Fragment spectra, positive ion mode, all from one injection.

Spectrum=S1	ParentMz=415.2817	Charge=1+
93.071 [3] = C7H9+
95.086 [6] = C7H11+
107.088 [2]
119.088 [2]
121.102 [3] = C9H13+
133.100 [2]
135.117 [4] = C10H15+
147.118 [6] = C11H15+
149.133 [3] = C11H17+
161.132 [4]
162.138 [2]
163.150 [3]
175.147 [4]
187.149 [2] = C14H19+
189.163 [2]
215.178 [2]
247.166 [2] = C14H24NaO2+
261.188 [3] = C17H25O2+
357.279 [20]
358.281 [3]
413.238 [7]
415.282 [100] = C24H40NaO4+ (precursor)
$$$$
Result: ChenoDeoxyCholic acid, CC(CCC(=O)O)C1CCC2C3C(O)CC4CC(O)CCC4(C)C3CCC12C or a close isomer (C24H40O4, [M+Na]+). Class: Steroids and steroid derivatives. Estimated probability 0.91. tR 5.9 min.
Candidates for C24H40O4 [M+Na]+, with the chance of each: Deoxycholic acid, CC(CCC(=O)O)C1CCC2C3CCC4CC(O)CCC4(C)C3CC(O)C12C, p=0.30 | ChenoDeoxyCholic acid, CC(CCC(=O)O)C1CCC2C3C(O)CC4CC(O)CCC4(C)C3CCC12C, p=0.06 | CC(CCC(=O)O)C1CCC2C3CCC4CC(O)CCC4(C)C3C(O)CC12C, p=0.05 | Hyodeoxycholic acid, CC(CCC(=O)O)C1CCC2C3CC(O)C4CC(O)CCC4(C)C3CCC12C, p=0.03 | something else, p=0.56

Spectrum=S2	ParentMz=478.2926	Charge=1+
82.946 [7]
93.071 [8] = C7H9+
95.087 [14] = C7H11+
123.115 [7]
124.017 [7]
133.105 [8]
176.150 [6]
263.237 [5] = C18H31O+
306.278 [29] = C20H36NO+
337.274 [100] = C21H37O3+
338.279 [44]
395.231 [10]
413.238 [16]
414.249 [6]
415.281 [11]
416.290 [13] = C22H43NO4P+
431.246 [24]
432.247 [6]
434.294 [7]
437.266 [14] = C21H42O7P+
449.261 [25]
467.267 [7]
$$$$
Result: lysophosphatidylethanolamine; LPE 18:2; C23H44NO7P; [M+H]+. Double-bond position and branching are not determined. tR 6.0 min.

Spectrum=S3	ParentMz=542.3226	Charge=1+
81.070 [5] = C6H9+
86.097 [14] = C5H12N+
104.108 [57] = C5H14NO+
105.111 [6]
146.983 [30] = C2H5NaO4P+
147.987 [3]
184.075 [3]
337.277 [16] = C21H37O3+
338.283 [6]
439.224 [3]
473.200 [2]
483.250 [100] = C23H41NaO7P+
484.254 [20]
485.253 [4]
542.321 [6] = C26H50NNaO7P+ (precursor)
$$$$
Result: Likely formula C26H50NO7P ([M+Na]+, ion C26H50NNaO7P+). Class: Glycerophospholipids. Estimated probability 0.99. tR 6.0 min.

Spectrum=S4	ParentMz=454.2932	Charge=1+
81.069 [5] = C6H9+
85.104 [2]
95.086 [7] = C7H11+
97.101 [3]
98.102 [2]
98.984 [6] = H4O4P+
99.083 [2]
99.115 [3]
117.090 [3]
123.122 [2]
124.121 [2]
142.979 [3]
155.011 [2]
173.022 [4] = C3H10O6P+
216.064 [4]
239.234 [4]
257.246 [6] = C16H33O2+
282.281 [28] = C18H36NO+
312.047 [4]
313.274 [100] = C19H37O3+
314.278 [20]
407.802 [2]
$$$$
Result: lysophosphatidylethanolamine; LPE 16:0; C21H44NO7P; [M+H]+. Branching and the place of the chain on the backbone are not determined. tR 6.2 min.

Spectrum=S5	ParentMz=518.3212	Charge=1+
81.070 [3] = C6H9+
86.098 [25] = C5H12N+
97.101 [2] = C7H13+
104.108 [79] = C5H14NO+
105.111 [5]
125.000 [3]
146.982 [41] = C2H5NaO4P+
164.994 [3]
184.075 [49]
184.887 [3]
313.274 [29] = C19H37O3+
314.276 [5]
415.219 [4]
459.248 [100] = C21H41NaO7P+
460.255 [30]
461.257 [5]
502.333 [3]
$$$$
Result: [M+Na]+ of C24H50NO7P. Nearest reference: LPC 16:0; the fit is partial. The spectrum gives chain length, not branching or attachment site. Class: lysophosphatidylcholine. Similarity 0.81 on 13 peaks. tR 6.2 min.

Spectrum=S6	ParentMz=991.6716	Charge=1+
104.107 [63] = C5H14NO+
128.954 [3]
184.074 [21] = C5H15NO4P+
185.072 [4]
344.205 [4]
456.253 [3]
460.249 [3]
478.323 [4]
496.339 [100]
497.341 [29]
498.344 [10]
513.076 [3]
518.327 [8]
520.329 [7]
547.172 [3]
613.829 [3]
672.869 [4]
717.061 [3]
778.018 [3]
933.033 [3]
972.444 [3]
991.680 [8] = C48H101N2O14P2+ (precursor)
$$$$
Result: The ion is C48H101N2O14P2+. Class: Glycerophospholipids. Estimated probability 0.97. tR 6.2 min.

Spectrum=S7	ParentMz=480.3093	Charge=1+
81.068 [9]
83.085 [10] = C6H11+
84.088 [5]
85.101 [6] = C6H13+
90.978 [7]
98.985 [6] = H4O4P+
109.104 [10]
117.062 [6]
128.954 [5]
139.073 [6]
181.026 [6] = C5H10O5P+
185.888 [6]
216.071 [6]
247.239 [11]
264.926 [5]
308.295 [30] = C20H38NO+
309.299 [8]
339.291 [100] = C21H39O3+
340.293 [40]
341.297 [11]
432.268 [7]
437.259 [8]
$$$$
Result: Lipid: LPE 18:1 (C23H46NO7P, [M+H]+). The chain is known only by its carbons and double bonds. tR 6.3 min.

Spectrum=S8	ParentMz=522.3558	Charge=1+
86.097 [12] = C5H12N+
104.107 [38] = C5H14NO+
125.001 [10] = C2H6O4P+
184.074 [100] = C5H15NO4P+
185.079 [4]
258.111 [3]
339.292 [3]
504.341 [3]
522.356 [5] = C26H53NO7P+ (precursor)
$$$$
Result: lysophosphatidylcholine; LPC 18:1; C26H52NO7P; [M+H]+. The chain is known only by its carbons and double bonds. tR 6.3 min.

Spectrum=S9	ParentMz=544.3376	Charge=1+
86.097 [9] = C5H12N+
104.107 [35] = C5H14NO+
105.110 [4]
146.984 [21] = C4H4O4P+
164.992 [4]
323.198 [2]
339.289 [18]
340.290 [8]
341.201 [5]
441.255 [3]
442.249 [2]
485.265 [100] = C23H43NaO7P+
486.267 [19]
488.267 [5]
544.340 [10] = C26H52NNaO7P+ (precursor)
$$$$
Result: C26H52NO7P, [M+Na]+: LPC 18:1 or an isomer (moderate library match). The chain is known only by its carbons and double bonds. Compound class: lysophosphatidylcholine. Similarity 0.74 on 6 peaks. tR 6.3 min.

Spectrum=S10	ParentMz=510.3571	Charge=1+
87.099 [8]
90.980 [8]
95.010 [7]
104.108 [38] = C5H14NO+
119.089 [8]
125.001 [7] = C2H6O4P+
136.083 [8]
156.989 [6]
175.000 [7] = C2H8O7P+
184.074 [100] = C5H15NO4P+
198.902 [6]
237.044 [6]
253.259 [7]
258.110 [6] = C8H21NO6P+
268.261 [7]
296.150 [10]
328.284 [10] = C19H38NO3+
335.257 [13]
441.944 [6]
448.285 [8] = C22H43NO6P+
508.368 [6]
510.360 [10] = C25H53NO7P+ (precursor)
$$$$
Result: LPC 17:0, C25H52NO7P, [M+H]+; lysophosphatidylcholine by its class-specific fragments. Branching and the place of the chain on the backbone are not determined. tR 6.4 min.

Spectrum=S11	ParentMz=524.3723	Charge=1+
80.949 [3]
86.097 [19] = C5H12N+
95.084 [2]
104.107 [46] = C5H14NO+
105.108 [4]
125.000 [14] = C2H6O4P+
166.061 [3]
181.027 [5] = C5H10O5P+
184.074 [100] = C5H15NO4P+
185.077 [6]
252.877 [3]
258.106 [3]
339.290 [3]
340.299 [3]
423.173 [2]
506.359 [5] = C26H53NO6P+
507.360 [3]
$$$$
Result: Fragments are those of a lysophosphatidylcholine. Mass fits LPC 18:0, C26H54NO7P, as [M+H]+. tR 6.6 min.

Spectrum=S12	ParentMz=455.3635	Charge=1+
118.067 [15]
121.101 [10] = C9H13+
130.066 [39] = C9H8N+
132.080 [16] = C9H10N+
144.081 [35] = C10H10N+
145.091 [11]
168.080 [40] = C12H10N+
169.088 [15]
182.059 [14] = C12H8NO+
182.099 [20]
184.078 [9]
184.888 [22]
198.101 [10]
228.095 [10]
282.280 [15] = C18H36NO+
378.315 [32] = C27H40N+
379.314 [15] = C26H39N2+
382.347 [68] = C27H44N+
383.353 [35]
392.336 [25]
438.337 [100] = C29H44NO2+
439.342 [52]
$$$$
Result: Likely formula C29H46N2O2 ([M+H]+, ion C29H47N2O2+). Estimated probability 0.92. tR 6.6 min.
Candidates for C29H46N2O2 [M+H]+, with the chance of each: CCCCCCCCCCCCCCCCCC1NC(C(=O)O)Cc2c1[nH]c1ccccc21 (in silico), p=0.20 | something else, p=0.80

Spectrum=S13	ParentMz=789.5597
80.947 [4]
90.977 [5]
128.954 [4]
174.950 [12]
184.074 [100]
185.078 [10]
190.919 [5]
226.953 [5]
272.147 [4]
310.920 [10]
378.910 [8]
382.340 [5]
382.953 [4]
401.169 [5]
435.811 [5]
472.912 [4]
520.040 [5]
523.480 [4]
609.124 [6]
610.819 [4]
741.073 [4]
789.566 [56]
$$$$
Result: Unknown. tR 6.6 min.

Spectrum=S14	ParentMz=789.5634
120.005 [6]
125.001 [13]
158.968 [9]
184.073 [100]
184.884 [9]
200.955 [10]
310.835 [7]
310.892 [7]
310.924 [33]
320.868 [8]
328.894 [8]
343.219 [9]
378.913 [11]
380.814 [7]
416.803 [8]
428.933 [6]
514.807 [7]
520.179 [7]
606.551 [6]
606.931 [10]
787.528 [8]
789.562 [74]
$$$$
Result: Unassigned. tR 6.6 min.

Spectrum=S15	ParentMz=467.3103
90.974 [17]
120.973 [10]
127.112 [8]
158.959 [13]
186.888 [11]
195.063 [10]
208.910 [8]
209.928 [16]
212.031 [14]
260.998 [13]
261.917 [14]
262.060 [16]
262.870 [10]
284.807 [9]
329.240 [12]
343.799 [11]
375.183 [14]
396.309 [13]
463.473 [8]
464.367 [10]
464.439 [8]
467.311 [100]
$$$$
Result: Unassigned. tR 6.6 min.

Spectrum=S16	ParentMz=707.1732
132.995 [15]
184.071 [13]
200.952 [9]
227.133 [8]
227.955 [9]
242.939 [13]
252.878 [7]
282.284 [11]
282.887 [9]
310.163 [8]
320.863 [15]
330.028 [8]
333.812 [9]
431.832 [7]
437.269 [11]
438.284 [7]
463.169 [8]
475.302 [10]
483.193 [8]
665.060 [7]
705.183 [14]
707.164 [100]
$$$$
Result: Unassigned. tR 6.7 min.

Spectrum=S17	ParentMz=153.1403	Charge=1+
79.052 [2]
81.062 [3]
84.068 [2]
95.050 [2]
96.081 [15] = C6H10N+
98.086 [2]
106.066 [3]
125.107 [3] = C7H13N2+
137.113 [4]
138.113 [3]
153.139 [100] = C9H17N2+ (precursor)
$$$$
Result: The ion is C9H17N2+. Estimated probability 0.92. tR 6.7 min.

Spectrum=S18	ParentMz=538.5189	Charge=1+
81.071 [3]
90.977 [2]
96.081 [3]
132.987 [2]
200.954 [22]
252.270 [9] = C17H34N+
253.269 [2]
256.264 [6] = C16H34NO+
264.270 [100] = C18H34N+
265.271 [15]
266.274 [3]
282.281 [15] = C18H36NO+
283.262 [3]
311.294 [6] = C20H39O2+
$$$$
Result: Head-group and chain ions give ceramide: Cer 18:1;O2/16:0, C34H67NO3, [M+H]+. Double-bond positions are not determined. tR 6.8 min.

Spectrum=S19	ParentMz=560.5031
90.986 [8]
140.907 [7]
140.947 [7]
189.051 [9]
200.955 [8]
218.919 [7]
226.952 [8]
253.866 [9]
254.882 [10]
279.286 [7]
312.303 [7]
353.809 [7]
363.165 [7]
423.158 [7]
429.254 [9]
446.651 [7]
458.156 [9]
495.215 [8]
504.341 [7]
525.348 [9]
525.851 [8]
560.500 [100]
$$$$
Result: No annotation. tR 6.8 min.

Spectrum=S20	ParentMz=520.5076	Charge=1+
79.052 [14]
82.064 [16] = C5H8N+
104.108 [11]
158.961 [12]
184.073 [17]
184.888 [12]
200.129 [14]
210.221 [13] = C14H28N+
216.972 [11]
247.036 [11]
252.265 [28]
252.874 [19]
252.969 [16]
264.269 [100] = C18H34N+
265.275 [26]
275.152 [14]
282.278 [28] = C18H36NO+
289.918 [13]
346.783 [11]
477.217 [11]
517.337 [11]
518.470 [11]
$$$$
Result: Lipid: Cer 18:1;O2/16:0 (C34H67NO3, [M+H-H2O]+). tR 6.8 min.

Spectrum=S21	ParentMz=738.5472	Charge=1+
90.977 [5]
109.100 [4]
158.961 [9]
184.074 [10] = C5H15NO4P+
184.888 [3]
200.953 [7]
219.060 [4]
226.950 [12]
250.183 [3]
420.852 [5]
514.918 [3]
543.338 [4]
673.490 [3]
675.518 [6]
691.512 [8] = C41H72O6P+
717.455 [4]
731.775 [4]
734.575 [3]
735.442 [4]
735.511 [15]
736.518 [8]
738.550 [100] = C42H77NO7P+ (precursor)
$$$$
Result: [M+H]+ of PC O-34:5, C42H76NO7P (rule-based lipid annotation). tR 6.9 min.

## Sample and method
MS platform: maXis
Run details: method: polar C18 reverse phase, positive ESI, maXis Q-ToF; run type: medium control; extract: methanol; time: 72 h anaerobic incubation
Title: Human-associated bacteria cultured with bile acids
